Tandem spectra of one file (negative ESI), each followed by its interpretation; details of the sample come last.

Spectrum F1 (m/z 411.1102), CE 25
    84.0445  3
    96.9592  2
    128.0344  32 [C5H6NO3-]
    134.0463  100
    135.0493  4
    411.1088  4 [C15H19N6O6S- (precursor)]
Annotation: C15H19N6O6S-; most likely C15H20N6O6S as [M-H]-. No structure assigned. (p = 0.95).

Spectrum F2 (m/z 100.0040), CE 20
    54.0346  1
    56.0140  33 [C2H2NO-]
    58.0295  1
    100.0039  100 [C3H2NO3- (precursor)]
Annotation: C3H2NO3-; most likely C3H3NO3 as [M-H]-. No structure assigned. (p = 0.93).

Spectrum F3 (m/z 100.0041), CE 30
    56.0140  65 [C2H2NO-]
    72.9930  100 [C2HO3-]
    100.0039  52 [C3H2NO3- (precursor)]
Annotation: C3H2NO3-; most likely C3H3NO3 as [M-H]-. No structure assigned. (p = 0.92).
Chance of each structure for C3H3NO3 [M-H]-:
  2-imino-3-oxopropanoic acid, N=C(C=O)C(=O)O 0.06
  3-oxoaziridine-2-carboxylic acid, O=C(O)C1NC1=O 0.05
  3-aminooxirene-2-carboxylic acid, NC1=C(C(=O)O)O1 0.03
  other 0.86

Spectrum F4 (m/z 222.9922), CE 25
    79.9568  19
    80.9646  4
    113.0238  12 [C5H5O3-]
    143.0344  2
    192.9808  100 [C5H5O6S-]
    193.9844  4
    222.9915  9 [C6H7O7S- (precursor)]
Annotation: Composition C6H7O7S-; not identified further. (p = 1.00).

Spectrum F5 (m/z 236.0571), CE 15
    145.9307  2
    192.0666  64 [C10H10NO3-]
    236.0566  100 [C11H10NO5- (precursor)]
Annotation: C11H10NO5-; most likely C11H11NO5 as [M-H]-. No structure assigned. (p = 0.91).

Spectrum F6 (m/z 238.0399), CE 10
    96.9597  2 [HO4S-]
    124.0070  11 [C2H6NO3S-]
    158.9347  1
    193.8982  2
    218.8854  3
    238.0390  100 [C7H12NO6S- (precursor)]
Annotation: C7H12NO6S-; most likely C7H13NO6S as [M-H]-. No structure assigned. (p = 0.94).
Chance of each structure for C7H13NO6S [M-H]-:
  5-oxo-5-(2-sulfoethylamino)pentanoic acid, O=C(O)CCCC(=O)NCCS(=O)(=O)O (in silico) 0.15
  CC(CC(=O)NCCS(=O)(=O)O)C(=O)O (in silico) 0.03
  other 0.82

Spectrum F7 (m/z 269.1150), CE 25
    96.0447  27 [C5H6NO-]
    96.9593  13
    163.1233  17 [C10H15N2-]
    188.8578  47
    195.1133  11 [C10H15N2O2-]
    204.8708  11
    207.1134  100 [C11H15N2O2-]
    208.1169  10
    225.1240  95 [C11H17N2O3-]
    269.1141  12 [C12H17N2O5- (precursor)]
Annotation: C12H17N2O5-; most likely C12H18N2O5 as [M-H]-. No structure assigned. Class: Carboxylic acids and derivatives. (p = 0.99).

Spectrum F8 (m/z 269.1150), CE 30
    96.0448  86 [C5H6NO-]
    96.9594  17
    136.1125  16 [C9H14N-]
    163.1235  21 [C10H15N2-]
    188.8579  30
    195.1133  16 [C10H15N2O2-]
    204.8709  24
    207.1134  58 [C11H15N2O2-]
    222.8816  19
    225.1240  100 [C11H17N2O3-]
Annotation: C12H17N2O5-; most likely C12H18N2O5 as [M-H]-. No structure assigned. Class: Carboxylic acids and derivatives. (p = 0.99).

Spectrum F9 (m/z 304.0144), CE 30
    74.0246  4
    100.0039  100 [C3H2NO3-]
    108.0216  3
    123.0451  32 [C7H7O2-]
    165.0431  3
    180.0666  5 [C9H10NO3-]
    217.0906  2
    224.0565  50 [C10H10NO5-]
Annotation: C10H10NO8S-; most likely C10H11NO8S as [M-H]-. No structure assigned. (p = 0.96).
Chance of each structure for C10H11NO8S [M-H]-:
  COc1cc(C(=O)NCC(=O)O)ccc1OS(=O)(=O)O (in silico) 0.20
  other 0.80

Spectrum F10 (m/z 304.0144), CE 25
    100.0039  71 [C3H2NO3-]
    123.0451  16 [C7H7O2-]
    174.9561  2
    180.0667  3
    217.0905  3
    224.0565  100 [C10H10NO5-]
    304.0130  5 [C10H10NO8S- (precursor)]
Annotation: C10H10NO8S-; most likely C10H11NO8S as [M-H]-. No structure assigned. (p = 0.90).
Chance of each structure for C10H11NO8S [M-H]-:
  COc1cc(C(=O)NCC(=O)O)ccc1OS(=O)(=O)O (in silico) 0.20
  other 0.80

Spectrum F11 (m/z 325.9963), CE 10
    113.0241  1 [C5H5O3-]
    175.0247  1 [C6H7O6-]
    196.0562  1
    258.0080  4 [C9H8NO6S-]
    280.0045  1
    325.9952  100 [C10H9NNaO8S- (precursor)]
Annotation: Composition C10H9NNaO8S-; not identified further. Another ion of the same compound would help confirm this. (p = 0.91).

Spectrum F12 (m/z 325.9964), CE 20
    113.0243  3 [C5H5O3-]
    178.0509  5 [C9H8NO3-]
    195.0523  4 [C9H9NO4-•]
    196.0564  9
    233.0127  11 [C8H9O6S-]
    246.0386  11 [C10H9NNaO5-]
    258.0079  14 [C9H8NO6S-]
    279.9890  4 [C9H7NNaO6S-]
    282.0056  7 [C9H9NNaO6S-]
    325.9954  100 [C10H9NNaO8S- (precursor)]
Annotation: Composition C10H9NNaO8S-; not identified further. Another ion of the same compound would help confirm this. (p = 0.92).

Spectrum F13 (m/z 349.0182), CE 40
    182.0281  100 [C8H8NO2S-]
Annotation: C11H13N2O7S2-; most likely C11H14N2O7S2 as [M-H]-. No structure assigned. (p = 0.99).
Chance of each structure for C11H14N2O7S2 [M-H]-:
  CC(=O)Nc1ccc(OS(=O)(=O)O)c(SCC(N)C(=O)O)c1 (in silico) 0.16
  NC(CSC(Cc1ccc(OS(=O)(=O)O)cc1)=NO)C(=O)O (in silico) 0.03
  other 0.81

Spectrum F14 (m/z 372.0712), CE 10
    96.9689  3 [H2O4P-]
    274.0930  1 [C11H16NO7-]
    274.8243  2
    282.0383  1 [C8H13NO8P-]
    372.0699  100 [C11H19NO11P- (precursor)]
Annotation: Composition C11H19NO11P-; not identified further. (p = 0.91).

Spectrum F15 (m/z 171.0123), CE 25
    79.9573  8
    82.9960  13 [C4H3S-]
    107.0503  13 [C7H7O-]
    126.9859  2 [C5H3O2S-]
    171.0122  100 [C7H7O3S- (precursor)]
Annotation: C7H7O3S-; most likely C7H8O3S as [M-H]-. No structure assigned. (p = 0.99).
Chance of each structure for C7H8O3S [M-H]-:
  p-Toluenesulfonic acid, Cc1ccc(S(=O)(=O)O)cc1 0.32
  2-Methylbenzenesulfonic acid, Cc1ccccc1S(=O)(=O)O 0.14
  3-methylbenzenesulfonic acid, Cc1cccc(S(=O)(=O)O)c1 0.04
  other 0.50

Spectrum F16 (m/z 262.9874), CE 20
    168.0064  10
    183.0299  100 [C8H7O5-]
    262.9871  37 [C8H7O8S- (precursor)]
Annotation: C8H7O8S-; most likely C8H8O8S as [M-H]-. No structure assigned. (p = 0.99).
Chance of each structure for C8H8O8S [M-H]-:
  3-hydroxy-5-methoxy-4-(sulfooxy)benzoic acid, COc1cc(C(=O)O)cc(O)c1OS(=O)(=O)O 0.30
  Methylgallic O-sulfate, COc1c(O)cc(C(=O)O)cc1OS(=O)(=O)O 0.19
  4-hydroxy-3-methoxy-5-sulfooxybenzoic acid, COc1cc(C(=O)O)cc(OS(=O)(=O)O)c1O 0.11
  other 0.40

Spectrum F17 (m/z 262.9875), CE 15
    168.0064  2
    183.0300  63 [C8H7O5-]
    262.9871  100 [C8H7O8S- (precursor)]
Annotation: C8H7O8S-; most likely C8H8O8S as [M-H]-. No structure assigned. (p = 0.98).
Chance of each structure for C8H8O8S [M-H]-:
  3-hydroxy-5-methoxy-4-(sulfooxy)benzoic acid, COc1cc(C(=O)O)cc(O)c1OS(=O)(=O)O 0.30
  Methylgallic O-sulfate, COc1c(O)cc(C(=O)O)cc1OS(=O)(=O)O 0.19
  4-hydroxy-3-methoxy-5-sulfooxybenzoic acid, COc1cc(C(=O)O)cc(OS(=O)(=O)O)c1O 0.11
  other 0.40

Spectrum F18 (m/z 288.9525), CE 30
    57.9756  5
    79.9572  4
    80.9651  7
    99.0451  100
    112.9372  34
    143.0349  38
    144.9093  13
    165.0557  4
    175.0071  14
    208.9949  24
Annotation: Unknown.

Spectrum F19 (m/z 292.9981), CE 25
    96.9600  7 [HO4S-]
    113.0243  7 [C5H5O3-]
    141.0556  4
    151.0400  7 [C8H7O3-]
    169.0506  80 [C8H9O4-]
    205.9909  5
    213.0405  100 [C9H9O6-]
    213.0768  5
    247.9655  11
    249.9809  5
Annotation: C9H9O9S-; most likely C9H10O9S as [M-H]-. No structure assigned. (p = 0.99).

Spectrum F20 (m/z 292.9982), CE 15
    96.9600  8 [HO4S-]
    169.0507  8 [C8H9O4-]
    213.0405  100 [C9H9O6-]
    247.9654  3
    249.9810  13
    292.9977  52 [C9H9O9S- (precursor)]
Annotation: C9H9O9S-; most likely C9H10O9S as [M-H]-. No structure assigned. (p = 0.96).

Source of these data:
Species named by the depositors: Homo sapiens
Title: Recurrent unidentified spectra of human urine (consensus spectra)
